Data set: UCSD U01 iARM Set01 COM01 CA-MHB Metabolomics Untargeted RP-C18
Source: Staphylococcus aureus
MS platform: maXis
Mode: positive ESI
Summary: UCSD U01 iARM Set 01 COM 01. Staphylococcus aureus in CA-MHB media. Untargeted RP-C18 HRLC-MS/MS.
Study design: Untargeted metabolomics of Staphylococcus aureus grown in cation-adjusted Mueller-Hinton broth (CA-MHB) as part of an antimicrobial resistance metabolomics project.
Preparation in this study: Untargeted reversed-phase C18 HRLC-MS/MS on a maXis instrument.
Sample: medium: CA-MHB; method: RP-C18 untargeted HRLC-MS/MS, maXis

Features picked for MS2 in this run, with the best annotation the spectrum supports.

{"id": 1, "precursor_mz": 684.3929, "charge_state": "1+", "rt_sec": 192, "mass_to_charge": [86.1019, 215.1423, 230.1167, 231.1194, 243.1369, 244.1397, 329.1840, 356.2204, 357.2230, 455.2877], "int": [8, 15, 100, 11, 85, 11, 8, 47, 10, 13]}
C31H54N7O10+; most likely C31H53N7O10 as [M+H]+. No structure assigned. Class: Carboxylic acids and derivatives. Confidence 0.94.
Annotated peaks: 215.1423: C15H19O+

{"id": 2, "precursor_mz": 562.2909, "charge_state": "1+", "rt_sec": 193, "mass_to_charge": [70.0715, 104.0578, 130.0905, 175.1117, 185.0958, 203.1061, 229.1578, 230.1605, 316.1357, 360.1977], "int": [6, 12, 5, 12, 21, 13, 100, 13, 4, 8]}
C24H44N5O8S+; most likely C24H43N5O8S as [M+H]+. No structure assigned. Confidence 0.90.
Annotated peaks: 229.1578: C16H21O+; 203.1061: C13H15O2+; 185.0958: C13H13O+; 175.1117: C12H15O+

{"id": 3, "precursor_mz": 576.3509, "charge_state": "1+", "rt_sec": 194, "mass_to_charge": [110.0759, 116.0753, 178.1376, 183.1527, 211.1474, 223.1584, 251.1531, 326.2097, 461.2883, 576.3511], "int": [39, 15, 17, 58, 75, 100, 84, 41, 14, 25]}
C28H46N7O6+; most likely C28H45N7O6 as [M+H]+. No structure assigned. Class: Polypeptides. Confidence 1.00.
Annotated peaks: 576.3511: C28H46N7O6+ precursor; 251.1531: C17H19N2+; 211.1474: C16H19+
Structure candidates for C28H45N7O6 [M+H]+, most likely first: CC(C)CC(NC(=O)C1CCCN1C(=O)C(CC(C)C)NC(=O)C(N)Cc1cnc[nH]1)C(=O)N1CCCC1C(=O)O 13%; CCC(C)C(NC(=O)C1CCCN1C(=O)C(NC(=O)C(N)Cc1cnc[nH]1)C(C)CC)C(=O)N1CCCC1C(=O)O (in silico) 4%; CCC(C)C(NC(=O)C(N)Cc1cnc[nH]1)C(=O)N1CCCC1C(=O)NC(CC(C)C)C(=O)N1CCCC1C(=O)O (in silico) 3%; something else 80%

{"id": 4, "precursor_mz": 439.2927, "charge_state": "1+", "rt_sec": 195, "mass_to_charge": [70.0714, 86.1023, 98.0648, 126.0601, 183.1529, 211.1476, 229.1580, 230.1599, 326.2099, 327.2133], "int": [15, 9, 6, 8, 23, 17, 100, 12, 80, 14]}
C22H39N4O5+; most likely C22H38N4O5 as [M+H]+. No structure assigned. Class: Polypeptides. Confidence 0.98.
Annotated peaks: 229.1580: C16H21O+; 211.1476: C16H19+
Structure candidates for C22H38N4O5 [M+H]+, most likely first: CC(C)CC(N)C(=O)N1CCCC1C(=O)N1CCCC1C(=O)NC(CC(C)C)C(=O)O 9%; CCC(C)C(N)C(=O)N1CCCC1C(=O)N1CCCC1C(=O)NC(CC(C)C)C(=O)O (in silico) 7%; CCC(C)C(NC(=O)C1CCCN1C(=O)C1CCCN1C(=O)C(N)CC(C)C)C(=O)O (in silico) 4%; CCC(C)C(N)C(=O)N1CCCC1C(=O)N1CCCC1C(=O)NC(C(=O)O)C(C)CC (in silico) 4%; something else 76%

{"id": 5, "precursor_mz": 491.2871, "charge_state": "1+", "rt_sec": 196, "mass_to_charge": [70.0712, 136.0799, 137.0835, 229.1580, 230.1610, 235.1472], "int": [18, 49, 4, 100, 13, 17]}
The ion is C25H39N4O6+. Class: Carboxylic acids and derivatives. Confidence 0.99.
Annotated peaks: 235.1472: C18H19+; 229.1580: C16H21O+

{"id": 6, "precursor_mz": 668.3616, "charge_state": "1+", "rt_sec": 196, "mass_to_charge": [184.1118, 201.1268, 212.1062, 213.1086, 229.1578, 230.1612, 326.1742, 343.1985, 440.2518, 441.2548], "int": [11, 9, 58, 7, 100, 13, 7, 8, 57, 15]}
C30H50N7O10+; most likely C30H49N7O10 as [M+H]+. No structure assigned. Class: Peptidomimetics. Confidence 1.00.
Annotated peaks: 229.1578: C16H21O+; 212.1062: C14H14NO+; 201.1268: C14H17O+; 184.1118: C13H14N+

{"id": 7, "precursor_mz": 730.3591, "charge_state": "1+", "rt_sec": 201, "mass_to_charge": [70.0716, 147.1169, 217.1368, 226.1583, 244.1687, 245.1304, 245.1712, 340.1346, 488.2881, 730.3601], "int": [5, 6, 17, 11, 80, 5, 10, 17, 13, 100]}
C35H52N7O8S+; most likely C35H51N7O8S as [M+H]+. No structure assigned. Confidence 0.96.
Annotated peaks: 730.3601: C35H52N7O8S+ precursor; 244.1687: C16H22NO+; 226.1583: C16H20N+; 217.1368: C10H21N2OS+; 147.1169: C11H15+
Structure candidates for C35H51N7O8S [M+H]+, most likely first: CSCCC(NC(=O)C1CCC(=O)N1)C(=O)N1CCCC1C(=O)NC(Cc1ccccc1)C(=O)N1CCCC1C(=O)NC(CCCCN)C(=O)O (in silico) 23%; something else 77%

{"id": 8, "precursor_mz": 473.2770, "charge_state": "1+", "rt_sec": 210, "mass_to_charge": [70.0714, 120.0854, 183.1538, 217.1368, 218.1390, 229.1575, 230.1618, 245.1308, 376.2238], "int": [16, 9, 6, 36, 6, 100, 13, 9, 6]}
C25H37N4O5+; most likely C25H36N4O5 as [M+H]+. No structure assigned. Class: Polypeptides. Confidence 0.99.
Annotated peaks: 376.2238: C20H30N3O4+ loss of C5H7NO; 245.1308: C19H17+
Structure candidates for C25H36N4O5 [M+H]+, most likely first: CCC(C)C(NC(=O)C1CCCN1C(=O)C(Cc1ccccc1)NC(=O)C1CCCN1)C(=O)O (in silico) 19%; CC(C)CC(NC(=O)C1CCCN1C(=O)C(Cc1ccccc1)NC(=O)C1CCCN1)C(=O)O (in silico) 3%; something else 78%

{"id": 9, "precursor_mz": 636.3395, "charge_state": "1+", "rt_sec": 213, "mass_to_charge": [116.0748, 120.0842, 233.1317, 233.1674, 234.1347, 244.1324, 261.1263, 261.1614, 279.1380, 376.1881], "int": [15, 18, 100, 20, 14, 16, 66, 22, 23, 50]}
C34H46N5O7+; most likely C34H45N5O7 as [M+H]+. No structure assigned. Confidence 0.98.
Annotated peaks: 279.1380: C19H19O2+; 261.1614: C15H21N2O2+; 244.1324: C15H18NO2+; 233.1317: C18H17+
Structure candidates for C34H45N5O7 [M+H]+, most likely first: CCC(C)C(NC(=O)C(N)Cc1ccccc1)C(=O)N1CCCC1C(=O)NC(Cc1ccc(O)cc1)C(=O)N1CCCC1C(=O)O (in silico) 7%; CC(C)CC(NC(=O)C(N)Cc1ccccc1)C(=O)N1CCCC1C(=O)NC(Cc1ccc(O)cc1)C(=O)N1CCCC1C(=O)O (in silico) 5%; something else 88%

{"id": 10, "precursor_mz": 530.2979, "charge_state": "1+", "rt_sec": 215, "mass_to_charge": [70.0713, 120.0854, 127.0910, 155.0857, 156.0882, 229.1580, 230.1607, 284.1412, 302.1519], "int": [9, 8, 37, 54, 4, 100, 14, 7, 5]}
C27H40N5O6+; most likely C27H39N5O6 as [M+H]+. No structure assigned. Class: Polypeptides. Confidence 0.98.
Annotated peaks: 229.1580: C16H21O+; 155.0857: C12H11+
Structure candidates for C27H39N5O6 [M+H]+, most likely first: CCC(C)C(NC(=O)C1CCCN1C(=O)C(Cc1ccccc1)NC(=O)C1CCCN1C(=O)CN)C(=O)O 49%; CC(C)CC(NC(=O)C1CCCN1C(=O)C(Cc1ccccc1)NC(=O)C1CCCN1C(=O)CN)C(=O)O 21%; something else 30%

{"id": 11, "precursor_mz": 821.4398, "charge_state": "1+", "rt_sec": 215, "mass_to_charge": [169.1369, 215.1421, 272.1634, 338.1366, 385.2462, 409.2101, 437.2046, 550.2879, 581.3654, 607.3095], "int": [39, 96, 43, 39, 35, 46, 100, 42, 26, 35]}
C38H61N8O12+; most likely C38H60N8O12 as [M+H]+. No structure assigned. Class: Polypeptides. Confidence 0.93.
Annotated peaks: 215.1421: C15H19O+
Structure candidates for C38H60N8O12 [M+H]+, most likely first: CC(C)CC(NC(=O)C(NC(=O)C1CCCN1C(=O)C(CCC(=O)O)NC(=O)C1CCC(=O)N1)C(C)C)C(=O)NCC(=O)N1CCCC1C(=O)NC(C(=O)O)C(C)C (in silico) 20%; something else 80%

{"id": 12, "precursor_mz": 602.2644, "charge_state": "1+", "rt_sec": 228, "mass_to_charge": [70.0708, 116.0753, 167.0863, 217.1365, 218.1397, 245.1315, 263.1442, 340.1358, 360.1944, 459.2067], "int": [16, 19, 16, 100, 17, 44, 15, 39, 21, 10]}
C29H40N5O7S+; most likely C29H39N5O7S as [M+H]+. No structure assigned. Confidence 0.97.
Annotated peaks: 340.1358: C20H22NO2S+; 217.1365: C10H21N2OS+
Structure candidates for C29H39N5O7S [M+H]+, most likely first: CSCCC(NC(=O)C1CCC(=O)N1)C(=O)N1CCCC1C(=O)NC(Cc1ccccc1)C(=O)N1CCCC1C(=O)O (in silico) 22%; something else 78%

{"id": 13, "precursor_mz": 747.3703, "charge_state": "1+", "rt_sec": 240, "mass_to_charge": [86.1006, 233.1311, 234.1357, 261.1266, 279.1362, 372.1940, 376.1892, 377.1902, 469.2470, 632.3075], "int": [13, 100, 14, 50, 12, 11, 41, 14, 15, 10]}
C39H51N6O9+; most likely C39H50N6O9 as [M+H]+. No structure assigned. Class: Polypeptides. Confidence 0.95.
Annotated peaks: 632.3075: C34H42N5O7+; 261.1266: C19H17O+; 233.1311: C18H17+

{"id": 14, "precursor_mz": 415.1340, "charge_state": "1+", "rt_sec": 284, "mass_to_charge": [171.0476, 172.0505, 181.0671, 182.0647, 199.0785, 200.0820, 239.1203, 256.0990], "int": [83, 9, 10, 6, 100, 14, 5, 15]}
[M+H]+ of nafcillin (C21H22N2O5S); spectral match. CCOc1ccc2ccccc2c1C(=O)NC1C(=O)N2C1SC(C)(C)C2C(=O)O. Belongs to Carboxylic acids and derivatives.
Annotated peaks: 199.0785: C10H15O2S+; 182.0647: C9H12NOS+; 181.0671: C10H13OS+; 171.0476: C8H11O2S+

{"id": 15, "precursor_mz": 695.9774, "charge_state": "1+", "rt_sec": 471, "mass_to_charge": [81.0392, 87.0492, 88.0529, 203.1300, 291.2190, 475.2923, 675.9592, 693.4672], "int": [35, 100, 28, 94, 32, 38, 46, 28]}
Level 4: C22H15BrF3N7O9 | [M+K]+.
Annotated peaks: 675.9592: C22H14BrF2KN7O9+ loss of HF

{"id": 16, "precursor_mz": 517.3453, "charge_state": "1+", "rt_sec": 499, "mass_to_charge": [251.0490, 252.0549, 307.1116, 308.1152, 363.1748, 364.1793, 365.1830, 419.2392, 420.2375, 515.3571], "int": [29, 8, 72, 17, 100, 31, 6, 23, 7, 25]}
C31H50O4P+; most likely C31H49O4P as [M+H]+. No structure assigned. Class: Organic phosphoric acids and derivatives. Confidence 0.95.
Annotated peaks: 363.1748: C20H28O4P+; 307.1116: C16H20O4P+
Structure candidates for C31H49O4P [M+H]+, most likely first: CC(C)OP(=O)(Oc1ccc(C(C)(C)C)cc1C(C)(C)C)Oc1ccc(C(C)(C)C)cc1C(C)(C)C (in silico) 14%; CCCOP(=O)(Oc1ccc(C(C)(C)C)cc1C(C)(C)C)Oc1ccc(C(C)(C)C)cc1C(C)(C)C (in silico) 6%; something else 80%

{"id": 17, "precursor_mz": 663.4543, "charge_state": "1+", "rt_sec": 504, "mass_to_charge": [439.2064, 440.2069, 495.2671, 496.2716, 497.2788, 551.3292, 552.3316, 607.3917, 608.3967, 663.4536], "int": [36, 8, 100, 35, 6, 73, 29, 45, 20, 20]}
Neutral formula C42H63O4P ([M+H]+); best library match Tris(2,4-di-tert-butylphenyl)phosphate, SMILES C(C)(C)(C)c1cc(C(C)(C)C)ccc1OP(=O)(Oc1ccc(C(C)(C)C)cc1C(C)(C)C)Oc1ccc(C(C)(C)C)cc1C(C)(C)C. Belongs to Organic acids and derivatives / Organic phosphoric acids and derivatives.
Annotated peaks: 663.4536: C42H64O4P+ precursor; 607.3917: C38H56O4P+ loss of C4H8; 551.3292: C34H48O4P+; 497.2788: C30H42O4P+; 495.2671: C30H40O4P+; 439.2064: C26H32O4P+
